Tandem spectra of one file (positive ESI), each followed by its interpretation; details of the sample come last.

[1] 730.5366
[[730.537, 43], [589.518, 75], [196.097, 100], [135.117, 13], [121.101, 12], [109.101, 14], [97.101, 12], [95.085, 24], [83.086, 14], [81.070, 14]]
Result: PE 35:2, C40H76NO8P, [M+H]+; phosphatidylethanolamine by its class-specific fragments. Elutes at 1387 s.
Peak formulas, by exact mass: m/z 81.070 C6H9+ | m/z 83.086 C6H11+ | m/z 95.085 C7H11+ | m/z 97.101 C7H13+ | m/z 109.101 C8H13+ | m/z 196.097 C10H14NO3+ | m/z 589.518 C38H69O4+ | m/z 730.537 precursor

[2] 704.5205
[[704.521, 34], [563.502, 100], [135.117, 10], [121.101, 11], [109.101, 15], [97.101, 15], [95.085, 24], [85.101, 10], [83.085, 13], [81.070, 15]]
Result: Level 3: PE 33:1 | C38H74NO8P | [M+H]+. Sum composition; the individual chains are not resolved. Elutes at 1386 s.
Peak formulas, by exact mass: m/z 81.070 C6H9+ | m/z 83.085 C6H11+ | m/z 85.101 C6H13+ | m/z 95.085 C7H11+ | m/z 97.101 C7H13+ | m/z 109.101 C8H13+ | m/z 563.502 C36H67O4+ | m/z 704.521 precursor

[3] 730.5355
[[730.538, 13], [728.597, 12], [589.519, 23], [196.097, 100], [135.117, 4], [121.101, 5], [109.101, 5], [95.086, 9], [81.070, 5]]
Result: Ion C40H77NO8P+, likely [M+H]+ of C40H76NO8P; structure open. Likely class: Glycerophospholipids. Estimated probability 0.98. Elutes at 1413 s.
Peak formulas, by exact mass: m/z 81.070 C6H9+ | m/z 95.086 C7H11+ | m/z 109.101 C8H13+ | m/z 196.097 C10H14NO3+ | m/z 589.519 C38H69O4+ | m/z 730.538 precursor

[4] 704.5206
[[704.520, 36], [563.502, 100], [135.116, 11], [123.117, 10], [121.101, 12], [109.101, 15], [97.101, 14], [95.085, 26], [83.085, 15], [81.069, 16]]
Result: Lipid: PE 33:1 (C38H74NO8P, [M+H]+). Elutes at 1385 s.
Peak formulas, by exact mass: m/z 81.069 C6H9+ | m/z 83.085 C6H11+ | m/z 95.085 C7H11+ | m/z 97.101 C7H13+ | m/z 109.101 C8H13+ | m/z 123.117 C9H15+ | m/z 563.502 C36H67O4+ | m/z 704.520 precursor

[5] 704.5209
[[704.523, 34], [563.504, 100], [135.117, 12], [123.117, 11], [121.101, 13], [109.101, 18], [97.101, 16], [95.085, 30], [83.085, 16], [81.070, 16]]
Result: Lipid: PE 33:1 (C38H74NO8P, [M+H]+). Elutes at 1399 s.
Peak formulas, by exact mass: m/z 81.070 C6H9+ | m/z 83.085 C6H11+ | m/z 95.085 C7H11+ | m/z 97.101 C7H13+ | m/z 109.101 C8H13+ | m/z 123.117 C9H15+ | m/z 563.504 C36H67O4+ | m/z 704.523 precursor

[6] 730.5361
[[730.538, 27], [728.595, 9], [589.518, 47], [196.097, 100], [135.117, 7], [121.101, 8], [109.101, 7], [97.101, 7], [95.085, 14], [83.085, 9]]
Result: PE 35:2, C40H76NO8P, [M+H]+; phosphatidylethanolamine by its class-specific fragments. Sum composition; the individual chains are not resolved. Elutes at 1399 s.
Peak formulas, by exact mass: m/z 83.085 C6H11+ | m/z 95.085 C7H11+ | m/z 97.101 C7H13+ | m/z 109.101 C8H13+ | m/z 196.097 C10H14NO3+ | m/z 589.518 C38H69O4+ | m/z 730.538 precursor

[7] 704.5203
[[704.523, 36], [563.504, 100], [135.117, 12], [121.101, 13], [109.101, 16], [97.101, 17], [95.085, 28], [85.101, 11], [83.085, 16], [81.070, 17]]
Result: Fragments are those of a phosphatidylethanolamine. Mass fits PE 33:1, C38H74NO8P, as [M+H]+. Elutes at 1413 s.
Peak formulas, by exact mass: m/z 81.070 C6H9+ | m/z 83.085 C6H11+ | m/z 85.101 C6H13+ | m/z 95.085 C7H11+ | m/z 97.101 C7H13+ | m/z 109.101 C8H13+ | m/z 563.504 C36H67O4+ | m/z 704.523 precursor

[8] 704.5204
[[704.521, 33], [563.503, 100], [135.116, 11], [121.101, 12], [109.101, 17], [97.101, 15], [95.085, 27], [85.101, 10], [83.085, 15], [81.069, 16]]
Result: [M+H]+ of PE 33:1, C38H74NO8P (rule-based lipid annotation). Elutes at 1384 s.
Peak formulas, by exact mass: m/z 81.069 C6H9+ | m/z 83.085 C6H11+ | m/z 85.101 C6H13+ | m/z 95.085 C7H11+ | m/z 97.101 C7H13+ | m/z 109.101 C8H13+ | m/z 563.503 C36H67O4+ | m/z 704.521 precursor

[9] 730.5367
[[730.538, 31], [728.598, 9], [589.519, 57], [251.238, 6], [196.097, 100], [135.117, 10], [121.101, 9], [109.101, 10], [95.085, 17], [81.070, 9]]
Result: Fragments are those of a phosphatidylethanolamine. Mass fits PE 35:2, C40H76NO8P, as [M+H]+. Only the total of carbons and double bonds is known. Elutes at 1398 s.
Peak formulas, by exact mass: m/z 81.070 C6H9+ | m/z 95.085 C7H11+ | m/z 109.101 C8H13+ | m/z 196.097 C10H14NO3+ | m/z 251.238 C17H31O+ | m/z 589.519 C38H69O4+ | m/z 730.538 precursor

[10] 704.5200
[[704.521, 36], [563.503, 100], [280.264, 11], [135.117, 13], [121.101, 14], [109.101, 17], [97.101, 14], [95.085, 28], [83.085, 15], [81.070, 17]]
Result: PE 33:1, C38H74NO8P, [M+H]+; phosphatidylethanolamine by its class-specific fragments. Sum composition; the individual chains are not resolved. Elutes at 1415 s.
Peak formulas, by exact mass: m/z 81.070 C6H9+ | m/z 83.085 C6H11+ | m/z 95.085 C7H11+ | m/z 97.101 C7H13+ | m/z 109.101 C8H13+ | m/z 280.264 C18H34NO+ | m/z 563.503 C36H67O4+ | m/z 704.521 precursor

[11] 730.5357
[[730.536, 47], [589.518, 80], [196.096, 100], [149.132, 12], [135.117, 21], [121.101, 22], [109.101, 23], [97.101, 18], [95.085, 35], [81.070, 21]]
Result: Lipid: PE 35:2 (C40H76NO8P, [M+H]+). Elutes at 1423 s.
Peak formulas, by exact mass: m/z 81.070 C6H9+ | m/z 95.085 C7H11+ | m/z 97.101 C7H13+ | m/z 109.101 C8H13+ | m/z 149.132 C11H17+ | m/z 196.096 C10H14NO3+ | m/z 589.518 C38H69O4+ | m/z 730.536 precursor

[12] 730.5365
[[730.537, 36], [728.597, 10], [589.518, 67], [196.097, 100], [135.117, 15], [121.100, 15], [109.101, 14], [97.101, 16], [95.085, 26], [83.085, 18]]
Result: phosphatidylethanolamine; PE 35:2; C40H76NO8P; [M+H]+. Elutes at 1421 s.
Peak formulas, by exact mass: m/z 83.085 C6H11+ | m/z 95.085 C7H11+ | m/z 97.101 C7H13+ | m/z 109.101 C8H13+ | m/z 196.097 C10H14NO3+ | m/z 589.518 C38H69O4+ | m/z 730.537 precursor

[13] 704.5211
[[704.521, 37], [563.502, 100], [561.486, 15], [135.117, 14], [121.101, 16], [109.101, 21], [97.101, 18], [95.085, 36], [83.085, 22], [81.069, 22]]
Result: Fragments are those of a phosphatidylethanolamine. Mass fits PE 33:1, C38H74NO8P, as [M+H]+. Elutes at 1427 s.
Peak formulas, by exact mass: m/z 81.069 C6H9+ | m/z 83.085 C6H11+ | m/z 95.085 C7H11+ | m/z 97.101 C7H13+ | m/z 109.101 C8H13+ | m/z 561.486 C36H65O4+ | m/z 563.502 C36H67O4+ | m/z 704.521 precursor

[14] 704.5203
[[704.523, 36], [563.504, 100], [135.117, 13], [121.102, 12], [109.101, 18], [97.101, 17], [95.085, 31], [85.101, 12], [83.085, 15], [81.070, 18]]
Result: PE 33:1, C38H74NO8P, [M+H]+; phosphatidylethanolamine by its class-specific fragments. Elutes at 1398 s.
Peak formulas, by exact mass: m/z 81.070 C6H9+ | m/z 83.085 C6H11+ | m/z 85.101 C6H13+ | m/z 95.085 C7H11+ | m/z 97.101 C7H13+ | m/z 109.101 C8H13+ | m/z 563.504 C36H67O4+ | m/z 704.523 precursor

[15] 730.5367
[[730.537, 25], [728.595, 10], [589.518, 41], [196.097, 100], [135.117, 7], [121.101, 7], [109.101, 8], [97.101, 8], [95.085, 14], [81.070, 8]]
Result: Lipid: PE 35:2 (C40H76NO8P, [M+H]+). Elutes at 1401 s.
Peak formulas, by exact mass: m/z 81.070 C6H9+ | m/z 95.085 C7H11+ | m/z 97.101 C7H13+ | m/z 109.101 C8H13+ | m/z 196.097 C10H14NO3+ | m/z 589.518 C38H69O4+ | m/z 730.537 precursor

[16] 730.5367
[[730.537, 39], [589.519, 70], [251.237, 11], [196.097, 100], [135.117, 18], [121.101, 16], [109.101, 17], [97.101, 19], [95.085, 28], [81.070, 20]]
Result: PE 35:2, C40H76NO8P, [M+H]+; phosphatidylethanolamine by its class-specific fragments. Elutes at 1422 s.
Peak formulas, by exact mass: m/z 81.070 C6H9+ | m/z 95.085 C7H11+ | m/z 97.101 C7H13+ | m/z 109.101 C8H13+ | m/z 196.097 C10H14NO3+ | m/z 251.237 C17H31O+ | m/z 589.519 C38H69O4+ | m/z 730.537 precursor

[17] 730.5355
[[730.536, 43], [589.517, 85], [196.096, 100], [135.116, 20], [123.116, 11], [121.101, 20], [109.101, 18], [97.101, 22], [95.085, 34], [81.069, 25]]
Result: [M+H]+ of PE 35:2, C40H76NO8P (rule-based lipid annotation). Elutes at 1424 s.
Peak formulas, by exact mass: m/z 81.069 C6H9+ | m/z 95.085 C7H11+ | m/z 97.101 C7H13+ | m/z 109.101 C8H13+ | m/z 196.096 C10H14NO3+ | m/z 589.517 C38H69O4+ | m/z 730.536 precursor

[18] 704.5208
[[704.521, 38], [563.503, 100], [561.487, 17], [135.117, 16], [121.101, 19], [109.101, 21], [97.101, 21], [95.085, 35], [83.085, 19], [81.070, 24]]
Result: Fragments are those of a phosphatidylethanolamine. Mass fits PE 33:1, C38H74NO8P, as [M+H]+. Only the total of carbons and double bonds is known. Elutes at 1429 s.
Peak formulas, by exact mass: m/z 81.070 C6H9+ | m/z 83.085 C6H11+ | m/z 95.085 C7H11+ | m/z 97.101 C7H13+ | m/z 109.101 C8H13+ | m/z 561.487 C36H65O4+ | m/z 563.503 C36H67O4+ | m/z 704.521 precursor

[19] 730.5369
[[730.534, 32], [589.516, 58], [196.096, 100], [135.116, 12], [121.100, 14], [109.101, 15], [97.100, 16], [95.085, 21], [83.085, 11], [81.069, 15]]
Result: PE 35:2, C40H76NO8P, [M+H]+; phosphatidylethanolamine by its class-specific fragments. Elutes at 1420 s.
Peak formulas, by exact mass: m/z 81.069 C6H9+ | m/z 83.085 C6H11+ | m/z 95.085 C7H11+ | m/z 97.100 C7H13+ | m/z 109.101 C8H13+ | m/z 196.096 C10H14NO3+ | m/z 730.534 precursor

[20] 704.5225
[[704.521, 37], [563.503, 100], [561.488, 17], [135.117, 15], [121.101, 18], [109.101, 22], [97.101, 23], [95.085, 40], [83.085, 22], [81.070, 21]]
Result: PE 33:1, C38H74NO8P, [M+H]+; phosphatidylethanolamine by its class-specific fragments. Elutes at 1428 s.
Peak formulas, by exact mass: m/z 81.070 C6H9+ | m/z 83.085 C6H11+ | m/z 95.085 C7H11+ | m/z 97.101 C7H13+ | m/z 109.101 C8H13+ | m/z 561.488 C36H65O4+ | m/z 563.503 C36H67O4+ | m/z 704.521 precursor

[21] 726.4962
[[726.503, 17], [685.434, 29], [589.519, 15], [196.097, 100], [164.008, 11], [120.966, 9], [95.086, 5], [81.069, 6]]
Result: No confident match or formula. Elutes at 1400 s.

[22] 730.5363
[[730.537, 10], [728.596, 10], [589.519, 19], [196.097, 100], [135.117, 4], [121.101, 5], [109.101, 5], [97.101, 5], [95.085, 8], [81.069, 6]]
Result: Ion C40H77NO8P+, likely [M+H]+ of C40H76NO8P; structure open. Likely class: Glycerophospholipids. Estimated probability 0.97. Elutes at 1410 s.
Peak formulas, by exact mass: m/z 81.069 C6H9+ | m/z 95.085 C7H11+ | m/z 97.101 C7H13+ | m/z 109.101 C8H13+ | m/z 196.097 C10H14NO3+ | m/z 589.519 C38H69O4+ | m/z 730.537 precursor

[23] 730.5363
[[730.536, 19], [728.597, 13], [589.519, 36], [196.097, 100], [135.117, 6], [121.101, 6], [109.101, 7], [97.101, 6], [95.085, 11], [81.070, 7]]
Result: PE 35:2, C40H76NO8P, [M+H]+; phosphatidylethanolamine by its class-specific fragments. Elutes at 1415 s.
Peak formulas, by exact mass: m/z 81.070 C6H9+ | m/z 95.085 C7H11+ | m/z 97.101 C7H13+ | m/z 109.101 C8H13+ | m/z 196.097 C10H14NO3+ | m/z 589.519 C38H69O4+ | m/z 730.536 precursor

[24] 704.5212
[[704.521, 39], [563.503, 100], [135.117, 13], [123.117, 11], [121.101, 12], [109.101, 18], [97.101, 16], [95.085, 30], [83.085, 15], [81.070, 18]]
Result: Lipid: PE 33:1 (C38H74NO8P, [M+H]+). Sum composition; the individual chains are not resolved. Elutes at 1401 s.
Peak formulas, by exact mass: m/z 81.070 C6H9+ | m/z 83.085 C6H11+ | m/z 95.085 C7H11+ | m/z 97.101 C7H13+ | m/z 109.101 C8H13+ | m/z 123.117 C9H15+ | m/z 563.503 C36H67O4+ | m/z 704.521 precursor

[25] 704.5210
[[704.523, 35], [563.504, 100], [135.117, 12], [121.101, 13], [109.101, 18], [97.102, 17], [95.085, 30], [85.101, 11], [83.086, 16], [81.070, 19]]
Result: [M+H]+ of PE 33:1, C38H74NO8P (rule-based lipid annotation). Elutes at 1414 s.
Peak formulas, by exact mass: m/z 81.070 C6H9+ | m/z 83.086 C6H11+ | m/z 85.101 C6H13+ | m/z 95.085 C7H11+ | m/z 97.102 C7H13+ | m/z 109.101 C8H13+ | m/z 563.504 C36H67O4+ | m/z 704.523 precursor

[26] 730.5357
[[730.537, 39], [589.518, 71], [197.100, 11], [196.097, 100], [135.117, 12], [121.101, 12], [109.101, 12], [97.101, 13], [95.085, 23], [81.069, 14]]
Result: PE 35:2, C40H76NO8P, [M+H]+; phosphatidylethanolamine by its class-specific fragments. Elutes at 1384 s.
Peak formulas, by exact mass: m/z 81.069 C6H9+ | m/z 95.085 C7H11+ | m/z 97.101 C7H13+ | m/z 109.101 C8H13+ | m/z 196.097 C10H14NO3+ | m/z 589.518 C38H69O4+ | m/z 730.537 precursor

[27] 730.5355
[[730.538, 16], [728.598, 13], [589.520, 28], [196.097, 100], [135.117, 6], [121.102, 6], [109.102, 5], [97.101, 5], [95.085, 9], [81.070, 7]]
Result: Ion C40H77NO8P+, likely [M+H]+ of C40H76NO8P; structure open. Likely class: Glycerophospholipids. Estimated probability 0.98. Elutes at 1414 s.
Peak formulas, by exact mass: m/z 81.070 C6H9+ | m/z 95.085 C7H11+ | m/z 97.101 C7H13+ | m/z 109.102 C8H13+ | m/z 196.097 C10H14NO3+ | m/z 589.520 C38H69O4+ | m/z 730.538 precursor

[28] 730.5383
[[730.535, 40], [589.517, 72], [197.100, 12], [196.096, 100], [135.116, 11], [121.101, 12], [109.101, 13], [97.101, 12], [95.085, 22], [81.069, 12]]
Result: [M+H]+ of PE 35:2, C40H76NO8P (rule-based lipid annotation). Elutes at 1385 s.
Peak formulas, by exact mass: m/z 81.069 C6H9+ | m/z 95.085 C7H11+ | m/z 97.101 C7H13+ | m/z 109.101 C8H13+ | m/z 196.096 C10H14NO3+ | m/z 589.517 C38H69O4+ | m/z 730.535 precursor

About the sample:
Source: Vibrio
Mass spectrometer: impact II
Strain: Of5-H9
Medium: agar
Extract: Wet
Data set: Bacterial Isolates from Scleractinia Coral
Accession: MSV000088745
